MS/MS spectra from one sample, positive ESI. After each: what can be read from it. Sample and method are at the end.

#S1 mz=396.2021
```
(241.1229,139)
(255.1382,186) "C17H19O2+"
(269.1536,183) "C18H21O2+"
(287.1284,150) "C17H19O4+"
(297.1489,262) "C19H21O3+ (loss of CH9NO4)"
(301.1439,204) "C18H21O4+ (loss of C2H9NO3)"
(315.1232,256) "C18H19O5+ (loss of C2H11NO2)"
(315.1595,488) "C19H23O4+ (loss of CH7NO3)"
(325.1440,192) "C20H21O4+ (loss of H9NO3)"
(333.1336,224) "C18H21O6+ (loss of C2H9NO)"
(333.1704,236) "C19H25O5+ (loss of CH5NO2)"
(343.1172,221)
(343.1545,570) "C20H23O5+ (loss of 2 H2O + NH3)"
(361.1274,494)
(361.1653,999) "C20H25O6+ (loss of H2O + NH3)"
(379.1382,619)
(379.1769,766)
(396.2041,332) "C20H30NO7+ (precursor)"
```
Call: Likely formula C20H26O7 ([M+NH4]+, ion C20H30NO7+). (p = 0.98). It comes off at 299 s.

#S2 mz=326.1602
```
(87.0442,141) "C4H7O2+"
(89.0599,164) "C4H9O2+"
(101.0599,999) "C5H9O2+"
(131.0704,44) "C6H11O3+"
(133.0861,159) "C6H13O3+"
(141.0912,747) "C8H13O2+"
(245.1174,60) "C15H17O3+ (loss of CH7NO3)"
(263.1285,62) "C15H19O4+ (loss of CH5NO2)"
(273.1122,38)
(276.1234,79) "C15H18NO4+ (loss of CH6O2)"
(277.1654,37)
(291.1229,116) "C16H19O5+ (loss of H2O + NH3)"
(291.1574,35)
(291.1866,52)
(308.1504,43) "C16H22NO5+ (loss of H2O)"
(309.1346,153) "C16H21O6+ (loss of NH3)"
(309.1691,35)
(326.1614,73) "C16H24NO6+ (precursor)"
```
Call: Ion formula C16H24NO6+; adduct and structure open. (p = 1.00). It comes off at 299 s.

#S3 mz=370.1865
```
(103.0391,797) "C4H7O3+"
(117.0548,999) "C5H9O3+"
(131.0705,172) "C6H11O3+"
(229.1229,135) "C15H17O2+"
(243.1385,155) "C16H19O2+"
(245.1543,115) "C16H21O2+"
(271.1331,184) "C17H19O3+ (loss of CH9NO4)"
(275.1284,121) "C16H19O4+ (loss of C2H9NO3)"
(289.1437,376) "C17H21O4+ (loss of CH7NO3)"
(299.1280,130) "C18H19O4+ (loss of H9NO3)"
(307.1543,238) "C17H23O5+ (loss of CH5NO2)"
(317.1388,448) "C18H21O5+ (loss of 2 H2O + NH3)"
(317.1751,169)
(335.1121,136)
(335.1492,801) "C18H23O6+ (loss of H2O + NH3)"
(335.1854,123)
(353.1224,120)
(353.1599,597) "C18H25O7+ (loss of NH3)"
```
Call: Likely formula C18H24O7 ([M+NH4]+, ion C18H28NO7+). (p = 0.96). It comes off at 300 s.

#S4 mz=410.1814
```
(283.1337,222) "C18H19O3+"
(285.1488,142) "C18H21O3+"
(287.1284,140) "C17H19O4+"
(301.1439,198) "C18H21O4+"
(311.1279,187) "C19H19O4+ (loss of CH9NO4)"
(311.1647,195)
(329.1387,425) "C19H21O5+ (loss of CH7NO3)"
(329.1752,250)
(333.1344,150) "C18H21O6+ (loss of C2H7NO2)"
(339.1600,166)
(347.1499,364) "C19H23O6+ (loss of CH5NO2)"
(357.1334,340) "C20H21O6+ (loss of 2 H2O + NH3)"
(357.1707,404)
(375.1440,868) "C20H23O7+ (loss of H2O + NH3)"
(375.1823,540)
(393.1552,999) "C20H25O8+ (loss of NH3)"
(393.1945,254)
(410.1818,290) "C20H28NO8+ (precursor)"
```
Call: Likely formula C20H24O8 ([M+NH4]+, ion C20H28NO8+). (p = 0.95). It comes off at 300 s.

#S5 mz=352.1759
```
(105.0701,112) "C8H9+"
(229.1229,170) "C15H17O2+"
(243.1387,162) "C16H19O2+"
(271.1336,290) "C17H19O3+ (loss of CH7NO3)"
(275.1280,138) "C16H19O4+ (loss of C2H7NO2)"
(288.1963,201)
(289.1432,301) "C17H21O4+ (loss of CH5NO2)"
(290.2115,269)
(299.1283,260) "C18H19O4+ (loss of 2 H2O + NH3)"
(299.1646,177)
(316.1916,157)
(317.1389,729) "C18H21O5+ (loss of H2O + NH3)"
(317.1752,201)
(334.1658,199) "C18H24NO5+ (loss of H2O)"
(334.2025,254)
(335.1494,999) "C18H23O6+ (loss of NH3)"
(335.1862,146)
(352.1763,539) "C18H26NO6+ (precursor)"
```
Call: Ion formula C18H26NO6+; adduct and structure open. (p = 1.00). It comes off at 300 s.

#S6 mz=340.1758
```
(87.0443,378) "C4H7O2+"
(95.0493,380) "C6H7O+"
(105.0701,156) "C8H9+"
(114.0916,179)
(119.0857,155) "C9H11+"
(131.0705,224) "C6H11O3+"
(231.1384,178) "C15H19O2+"
(259.1333,365) "C16H19O3+ (loss of CH7NO3)"
(277.1440,396) "C16H21O4+ (loss of CH5NO2)"
(287.1283,321) "C17H19O4+ (loss of 2 H2O + NH3)"
(287.1643,233)
(301.0884,216)
(305.1389,866) "C17H21O5+ (loss of H2O + NH3)"
(305.1748,227)
(323.1126,153)
(323.1498,999) "C17H23O6+ (loss of NH3)"
(323.1855,197)
(340.1780,299) "C17H26NO6+ (precursor)"
```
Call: Ion formula C17H26NO6+; adduct and structure open. (p = 1.00). It comes off at 301 s.

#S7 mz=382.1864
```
(231.1382,137) "C15H19O2+"
(241.1228,162) "C16H17O2+"
(255.1384,177) "C17H19O2+"
(257.1541,122) "C17H21O2+"
(273.1489,160) "C17H21O3+"
(283.1334,205) "C18H19O3+ (loss of CH9NO4)"
(287.1285,160) "C17H19O4+ (loss of C2H9NO3)"
(301.1440,474) "C18H21O4+ (loss of CH7NO3)"
(305.1397,161) "C17H21O5+ (loss of C2H7NO2)"
(319.1548,356) "C18H23O5+ (loss of CH5NO2)"
(329.1386,459) "C19H21O5+ (loss of 2 H2O + NH3)"
(329.1755,219)
(347.1130,139)
(347.1496,999) "C19H23O6+ (loss of H2O + NH3)"
(347.1864,232)
(365.1227,134)
(365.1600,975) "C19H25O7+ (loss of NH3)"
(382.1838,310) "C19H28NO7+ (precursor)"
```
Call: Likely formula C19H24O7 ([M+NH4]+, ion C19H28NO7+). (p = 0.97). It comes off at 302 s.

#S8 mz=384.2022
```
(117.0548,631) "C5H9O3+"
(131.0705,447) "C6H11O3+"
(243.1388,251) "C16H19O2+"
(271.1331,214) "C17H19O3+"
(275.1281,205) "C16H19O4+"
(285.1487,378) "C18H21O3+ (loss of CH9NO4)"
(289.1437,223) "C17H21O4+ (loss of C2H9NO3)"
(303.1230,293) "C17H19O5+ (loss of C2H11NO2)"
(303.1592,504) "C18H23O4+ (loss of CH7NO3)"
(313.1437,314) "C19H21O4+ (loss of H9NO3)"
(321.1334,364) "C17H21O6+ (loss of C2H9NO)"
(321.1701,265) "C18H25O5+ (loss of CH5NO2)"
(331.1176,257)
(331.1544,809) "C19H23O5+ (loss of 2 H2O + NH3)"
(349.1281,686)
(349.1654,999) "C19H25O6+ (loss of H2O + NH3)"
(367.1381,611)
(367.1761,686) "C19H27O7+ (loss of NH3)"
```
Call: Likely formula C19H26O7 ([M+NH4]+, ion C19H30NO7+). (p = 0.96). It comes off at 303 s.

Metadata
Source given for the study: Ocean Environmental Samples
Instrument: Q Exactive
Method: Q Exactive
Title: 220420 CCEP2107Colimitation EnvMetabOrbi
Tags: Ocean
